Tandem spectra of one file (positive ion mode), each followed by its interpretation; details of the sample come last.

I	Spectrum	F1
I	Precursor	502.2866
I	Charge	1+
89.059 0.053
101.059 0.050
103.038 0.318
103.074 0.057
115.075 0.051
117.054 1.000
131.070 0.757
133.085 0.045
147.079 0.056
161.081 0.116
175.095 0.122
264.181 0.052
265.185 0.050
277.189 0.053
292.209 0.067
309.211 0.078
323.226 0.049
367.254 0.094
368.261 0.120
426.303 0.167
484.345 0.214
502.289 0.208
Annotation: Ion C21H44NO12+, likely [M+NH4]+ of C21H40O12; structure open. Likely class: Carboxylic acids and derivatives. Estimated probability 0.94. Observed at 330 s.
Possible structures for C21H40O12 [M+NH4]+ (probability): CCOC(=O)COCCOCCOCCOCCOCCOCCOCCOCC(=O)OC (in silico), p=20%; none of these, p=80%
Assigned peaks: 502.289 C21H44NO12+ (precursor); 292.209 C14H30NO5+; 175.095 C8H15O4+; 161.081 C7H13O4+; 147.079 C10H11O+; 133.085 C6H13O3+; 131.070 C6H11O3+; 117.054 C5H9O3+; 115.075 C6H11O2+; 103.074 C5H11O2+; 103.038 C4H7O3+; 101.059 C5H9O2+; 89.059 C4H9O2+

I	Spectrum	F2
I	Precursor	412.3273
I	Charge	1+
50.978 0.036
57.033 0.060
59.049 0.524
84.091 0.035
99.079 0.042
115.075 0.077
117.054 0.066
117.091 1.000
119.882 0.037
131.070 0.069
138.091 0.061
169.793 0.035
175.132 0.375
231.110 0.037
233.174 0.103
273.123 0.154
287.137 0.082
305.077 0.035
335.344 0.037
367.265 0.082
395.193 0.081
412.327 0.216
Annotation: Ion C20H46NO7+, likely [M+NH4]+ of C20H42O7; structure open. Likely class: Organooxygen compounds. Estimated probability 0.94. Observed at 344 s.
Possible structures for C20H42O7 [M+NH4]+ (probability): CCOC(C)COC(C)COC(C)COC(C)COC(C)COC(C)CO, p=24%; CCOCC(C)OCC(C)OCC(C)OCC(C)OCC(C)OCC(C)O, p=20%; none of these, p=56%
Assigned peaks: 412.327 C20H46NO7+ (precursor); 175.132 C9H19O3+; 131.070 C6H11O3+; 117.091 C6H13O2+; 117.054 C5H9O3+; 115.075 C6H11O2+; 99.079 C6H11O+; 59.049 C3H7O+; 57.033 C3H5O+

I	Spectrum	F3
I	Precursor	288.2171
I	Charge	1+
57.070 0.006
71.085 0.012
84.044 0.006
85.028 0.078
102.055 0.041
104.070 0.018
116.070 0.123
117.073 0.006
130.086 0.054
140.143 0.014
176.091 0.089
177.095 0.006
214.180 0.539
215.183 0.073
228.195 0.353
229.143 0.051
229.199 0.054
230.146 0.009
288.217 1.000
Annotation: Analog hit: a known compound | CCCCCCCCCNC(CC(=O)O)C(=O)O | [M+H]+ | delta +28.0313 | +C2H4. Ion C15H30NO4+, neutral C15H29NO4. The scaffold is a hypothesis. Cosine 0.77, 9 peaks. Observed at 347 s.
Assigned peaks: 288.217 C15H30NO4+ (precursor); 228.195 C13H26NO2+; 214.180 C12H24NO2+; 130.086 C6H12NO2+; 116.070 C5H10NO2+; 102.055 C4H8NO2+; 84.044 C4H6NO+; 71.085 C5H11+; 57.070 C4H9+

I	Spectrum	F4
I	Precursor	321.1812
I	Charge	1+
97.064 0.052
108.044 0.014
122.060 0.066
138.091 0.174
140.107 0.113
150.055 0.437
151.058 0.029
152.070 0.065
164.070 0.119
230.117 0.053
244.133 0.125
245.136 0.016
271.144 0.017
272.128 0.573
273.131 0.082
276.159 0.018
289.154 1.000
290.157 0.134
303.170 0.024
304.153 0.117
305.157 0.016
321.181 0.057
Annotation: Ion C17H25N2O4+, likely [M+H]+ of C17H24N2O4; structure open. Estimated probability 0.86. Observed at 353 s.
Assigned peaks: 321.181 C17H25N2O4+ (precursor); 304.153 C17H22NO4+; 289.154 C16H21N2O3+; 272.128 C16H18NO3+; 244.133 C15H18NO2+; 230.117 C14H16NO2+; 164.070 C9H10NO2+; 152.070 C8H10NO2+; 150.055 C8H8NO2+; 140.107 C8H14NO+; 138.091 C8H12NO+; 122.060 C7H8NO+; 97.064 C6H9O+

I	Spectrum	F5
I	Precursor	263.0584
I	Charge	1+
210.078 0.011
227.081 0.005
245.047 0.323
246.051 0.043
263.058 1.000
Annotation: [M+H]+ of C13H11ClN2O2: Clonixin, Cc1c(Cl)cccc1Nc1ncccc1C(=O)O. Estimated probability 0.94. Observed at 353 s.
Possible structures for C13H11ClN2O2 [M+H]+ (probability): Clonixin, Cc1c(Cl)cccc1Nc1ncccc1C(=O)O, p=94%; none of these, p=6%
Assigned peaks: 263.058 C13H12ClN2O2+ (precursor); 245.047 C13H10ClN2O+

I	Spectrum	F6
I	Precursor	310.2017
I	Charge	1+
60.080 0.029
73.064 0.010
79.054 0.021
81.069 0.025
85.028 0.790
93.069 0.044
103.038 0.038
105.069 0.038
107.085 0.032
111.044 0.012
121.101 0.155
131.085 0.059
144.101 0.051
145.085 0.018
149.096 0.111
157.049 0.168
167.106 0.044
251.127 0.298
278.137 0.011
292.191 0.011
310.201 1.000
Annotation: [M+H]+ of CAR 10:3, C17H27NO4 (rule-based lipid annotation). Double-bond position and branching are not determined. Observed at 357 s.
Assigned peaks: 310.201 C17H28NO4+ (precursor); 251.127 C14H19O4+; 167.106 C10H15O2+; 157.049 C7H9O4+; 149.096 C10H13O+; 144.101 C7H14NO2+; 131.085 C10H11+; 121.101 C9H13+; 107.085 C8H11+; 105.069 C8H9+; 103.038 C4H7O3+; 93.069 C7H9+; 85.028 C4H5O2+

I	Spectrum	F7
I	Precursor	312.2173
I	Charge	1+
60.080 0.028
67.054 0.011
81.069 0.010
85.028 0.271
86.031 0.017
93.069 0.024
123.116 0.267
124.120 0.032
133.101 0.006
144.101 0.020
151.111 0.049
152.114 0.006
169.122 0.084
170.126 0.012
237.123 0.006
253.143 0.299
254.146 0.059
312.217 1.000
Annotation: Lipid: CAR 10:2 (C17H29NO4, [M+H]+). Observed at 357 s.
Assigned peaks: 312.217 C17H30NO4+ (precursor); 253.143 C14H21O4+; 169.122 C10H17O2+; 151.111 C10H15O+; 144.101 C7H14NO2+; 123.116 C9H15+; 93.069 C7H9+; 85.028 C4H5O2+; 60.080 C3H10N+

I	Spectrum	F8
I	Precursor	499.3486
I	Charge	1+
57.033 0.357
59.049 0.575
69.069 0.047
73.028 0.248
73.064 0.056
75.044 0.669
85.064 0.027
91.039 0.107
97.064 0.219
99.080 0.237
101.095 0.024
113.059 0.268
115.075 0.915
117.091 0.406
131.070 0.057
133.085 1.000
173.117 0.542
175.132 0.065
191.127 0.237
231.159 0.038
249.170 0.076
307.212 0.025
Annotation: Ion formula C24H51O10+; adduct and structure open. Estimated probability 0.97. Observed at 361 s.
Assigned peaks: 191.127 C9H19O4+; 175.132 C9H19O3+; 173.117 C9H17O3+; 133.085 C6H13O3+; 131.070 C6H11O3+; 117.091 C6H13O2+; 115.075 C6H11O2+; 113.059 C6H9O2+; 99.080 C6H11O+; 97.064 C6H9O+; 91.039 C3H7O3+; 75.044 C3H7O2+; 73.064 C4H9O+; 73.028 C3H5O2+; 69.069 C5H9+; 59.049 C3H7O+; 57.033 C3H5O+

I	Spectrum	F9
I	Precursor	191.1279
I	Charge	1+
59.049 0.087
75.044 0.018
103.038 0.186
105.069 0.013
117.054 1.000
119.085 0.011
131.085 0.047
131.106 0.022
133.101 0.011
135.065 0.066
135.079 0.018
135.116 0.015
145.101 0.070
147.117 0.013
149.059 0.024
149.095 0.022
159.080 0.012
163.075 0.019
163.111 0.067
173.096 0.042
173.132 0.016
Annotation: Ion C9H19O4+, likely [M+H]+ of C9H18O4; structure open. Estimated probability 0.95. Observed at 367 s.
Assigned peaks: 135.065 C5H11O4+; 117.054 C5H9O3+; 103.038 C4H7O3+; 59.049 C3H7O+

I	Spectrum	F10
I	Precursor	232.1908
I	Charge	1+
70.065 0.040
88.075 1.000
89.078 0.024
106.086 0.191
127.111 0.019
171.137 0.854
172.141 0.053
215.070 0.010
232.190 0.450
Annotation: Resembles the [M+H]+ spectrum of Lauryl diethanolamide (CCCCCCCCCCCC(=O)N(CCO)CCO, m/z 288.2533); the precursor differs by -C4H8. Likely C12H25NO3, observed as [M+H]+. Likely change: C4H8 fewer (shorter chain). The scaffold is a hypothesis. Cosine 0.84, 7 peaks. Observed at 374 s.
Assigned peaks: 232.190 C12H26NO3+ (precursor); 171.137 C10H19O2+; 127.111 C8H15O+; 106.086 C4H12NO2+; 88.075 C4H10NO+; 70.065 C4H8N+

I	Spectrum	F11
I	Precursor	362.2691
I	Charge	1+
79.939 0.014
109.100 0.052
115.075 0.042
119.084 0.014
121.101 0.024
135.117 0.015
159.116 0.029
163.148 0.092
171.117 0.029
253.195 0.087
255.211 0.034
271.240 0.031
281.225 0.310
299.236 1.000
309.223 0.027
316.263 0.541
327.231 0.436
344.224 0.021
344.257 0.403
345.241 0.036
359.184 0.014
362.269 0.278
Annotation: Ion formula C22H36NO3+; adduct and structure open. Estimated probability 0.99. Observed at 375 s.
Assigned peaks: 362.269 C22H36NO3+ (precursor); 344.257 C22H34NO2+; 327.231 C22H31O2+; 316.263 C21H34NO+; 299.236 C21H31O+; 281.225 C21H29+; 163.148 C12H19+; 115.075 C6H11O2+; 109.100 C8H13+

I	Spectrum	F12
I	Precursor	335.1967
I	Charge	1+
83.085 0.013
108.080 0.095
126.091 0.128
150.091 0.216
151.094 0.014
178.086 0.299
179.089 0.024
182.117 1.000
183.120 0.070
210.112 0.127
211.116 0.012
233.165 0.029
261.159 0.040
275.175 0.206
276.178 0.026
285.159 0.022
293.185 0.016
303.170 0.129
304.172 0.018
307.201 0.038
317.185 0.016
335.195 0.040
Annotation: Ion formula C18H27N2O4+; adduct and structure open. Estimated probability 0.97. Observed at 377 s.
Assigned peaks: 335.195 C18H27N2O4+ (precursor); 303.170 C17H23N2O3+; 275.175 C16H23N2O2+; 261.159 C15H21N2O2+; 210.112 C11H16NO3+; 182.117 C10H16NO2+; 178.086 C10H12NO2+; 150.091 C9H12NO+; 126.091 C7H12NO+; 108.080 C7H10N+

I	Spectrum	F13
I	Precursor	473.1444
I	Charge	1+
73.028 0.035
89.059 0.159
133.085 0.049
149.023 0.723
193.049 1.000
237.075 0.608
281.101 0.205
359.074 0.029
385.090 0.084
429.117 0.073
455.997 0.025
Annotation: Ion formula probably C24H25O10+. Estimated probability 0.81. Observed at 379 s.
Assigned peaks: 429.117 C22H21O9+; 385.090 C20H17O8+; 281.101 C14H17O6+; 237.075 C12H13O5+; 193.049 C10H9O4+; 149.023 C8H5O3+; 133.085 C6H13O3+; 89.059 C4H9O2+

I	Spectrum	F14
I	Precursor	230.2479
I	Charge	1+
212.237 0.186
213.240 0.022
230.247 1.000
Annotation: Ion C14H32NO+, likely [M+H]+ of C14H31NO; structure open. Estimated probability 0.97. Observed at 381 s.
Assigned peaks: 230.247 C14H32NO+ (precursor); 212.237 C14H30N+

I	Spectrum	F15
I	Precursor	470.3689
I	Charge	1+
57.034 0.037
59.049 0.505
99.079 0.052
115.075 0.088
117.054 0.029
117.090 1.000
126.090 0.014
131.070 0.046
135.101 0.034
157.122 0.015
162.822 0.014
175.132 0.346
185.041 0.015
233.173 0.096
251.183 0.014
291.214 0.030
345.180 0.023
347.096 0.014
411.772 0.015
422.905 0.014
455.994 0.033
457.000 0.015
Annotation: Ion C23H52NO8+, likely [M+NH4]+ of C23H48O8; structure open. Likely class: Organooxygen compounds. Estimated probability 0.95. Observed at 387 s.
Possible structures for C23H48O8 [M+NH4]+ (probability): CCOCC(C)OCC(C)OCC(C)OCC(C)OCC(C)OCC(C)OCC(C)O, p=19%; CCOC(C)COC(C)COC(C)COC(C)COC(C)COC(C)COC(C)CO, p=18%; none of these, p=63%
Assigned peaks: 233.173 C12H25O4+; 175.132 C9H19O3+; 131.070 C6H11O3+; 117.090 C6H13O2+; 115.075 C6H11O2+; 99.079 C6H11O+; 59.049 C3H7O+

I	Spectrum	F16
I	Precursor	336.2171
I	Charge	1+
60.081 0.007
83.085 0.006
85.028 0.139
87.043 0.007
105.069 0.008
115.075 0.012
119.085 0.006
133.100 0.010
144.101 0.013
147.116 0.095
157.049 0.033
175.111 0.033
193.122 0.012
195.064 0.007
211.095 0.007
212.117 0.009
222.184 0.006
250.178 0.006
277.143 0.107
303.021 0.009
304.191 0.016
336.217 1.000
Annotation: Ion formula C19H30NO4+; adduct and structure open. Likely class: Fatty Acyls. Estimated probability 0.99. Observed at 406 s.
Assigned peaks: 336.217 C19H30NO4+ (precursor); 277.143 C16H21O4+; 222.184 C14H24NO+; 211.095 C11H15O4+; 195.064 C10H11O4+; 193.122 C12H17O2+; 175.111 C12H15O+; 157.049 C7H9O4+; 147.116 C11H15+; 144.101 C7H14NO2+; 133.100 C10H13+; 119.085 C9H11+; 115.075 C6H11O2+; 105.069 C8H9+; 87.043 C4H7O2+; 85.028 C4H5O2+; 83.085 C6H11+; 60.081 C3H10N+

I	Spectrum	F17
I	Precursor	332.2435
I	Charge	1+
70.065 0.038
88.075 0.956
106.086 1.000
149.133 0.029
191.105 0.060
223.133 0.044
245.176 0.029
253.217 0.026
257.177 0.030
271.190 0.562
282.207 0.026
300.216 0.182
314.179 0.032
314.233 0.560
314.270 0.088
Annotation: Ion C17H34NO5+, likely [M+H]+ of C17H33NO5; structure open. Estimated probability 0.99. Observed at 407 s.
Possible structures for C17H33NO5 [M+H]+ (probability): O=C(O)CCCCCCCCCCCC(=O)OCCNCCO (in silico), p=16%; none of these, p=84%
Assigned peaks: 300.216 C16H30NO4+; 271.190 C15H27O4+; 106.086 C4H12NO2+; 88.075 C4H10NO+

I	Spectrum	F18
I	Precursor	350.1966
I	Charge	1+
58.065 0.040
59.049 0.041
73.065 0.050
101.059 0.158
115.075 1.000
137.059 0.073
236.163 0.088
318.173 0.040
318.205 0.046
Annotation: Ion formula probably C19H28NO5+. Estimated probability 0.73. Observed at 408 s.
Assigned peaks: 236.163 C14H22NO2+; 137.059 C8H9O2+; 115.075 C6H11O2+; 101.059 C5H9O2+; 73.065 C4H9O+; 59.049 C3H7O+; 58.065 C3H8N+

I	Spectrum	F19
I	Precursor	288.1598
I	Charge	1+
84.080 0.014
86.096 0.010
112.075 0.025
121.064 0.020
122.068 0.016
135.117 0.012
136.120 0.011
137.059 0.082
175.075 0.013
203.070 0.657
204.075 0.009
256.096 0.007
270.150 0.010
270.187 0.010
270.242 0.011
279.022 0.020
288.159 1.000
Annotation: Ion formula C17H22NO3+; adduct and structure open. Estimated probability 1.00. Observed at 419 s.
Assigned peaks: 288.159 C17H22NO3+ (precursor); 203.070 C12H11O3+; 137.059 C8H9O2+

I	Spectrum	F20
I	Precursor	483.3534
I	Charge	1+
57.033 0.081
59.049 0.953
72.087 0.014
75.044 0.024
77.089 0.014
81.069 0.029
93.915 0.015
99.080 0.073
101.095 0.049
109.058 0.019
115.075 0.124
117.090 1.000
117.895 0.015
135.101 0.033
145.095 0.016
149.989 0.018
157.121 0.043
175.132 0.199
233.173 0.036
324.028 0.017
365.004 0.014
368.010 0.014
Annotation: Putatively PPG (8) (C24H50O9, [M+H]+): CC(O)COC(C)COC(C)COC(C)COC(C)COC(C)COC(C)COC(C)CO. Belongs to Organic oxygen compounds / Organooxygen compounds. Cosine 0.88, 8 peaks. Observed at 427 s.
Assigned peaks: 175.132 C9H19O3+; 117.090 C6H13O2+; 115.075 C6H11O2+; 101.095 C6H13O+; 99.080 C6H11O+; 59.049 C3H7O+; 57.033 C3H5O+

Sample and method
Source given for the study: environmental samples
MS platform: LTQ Orbitrap Elite
Preparation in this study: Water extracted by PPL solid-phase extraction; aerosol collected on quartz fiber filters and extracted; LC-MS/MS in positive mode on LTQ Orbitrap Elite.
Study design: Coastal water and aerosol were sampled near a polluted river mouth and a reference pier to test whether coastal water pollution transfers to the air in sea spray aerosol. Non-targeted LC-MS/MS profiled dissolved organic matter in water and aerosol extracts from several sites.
Setting: river water (Tijuana River)
Site: Tijuana River
Method: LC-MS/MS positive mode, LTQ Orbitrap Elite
Material: seawater or river water
Latitude and longitude as deposited: 32.55 N, 117.08 W
Extract: PPL solid-phase extraction
Title: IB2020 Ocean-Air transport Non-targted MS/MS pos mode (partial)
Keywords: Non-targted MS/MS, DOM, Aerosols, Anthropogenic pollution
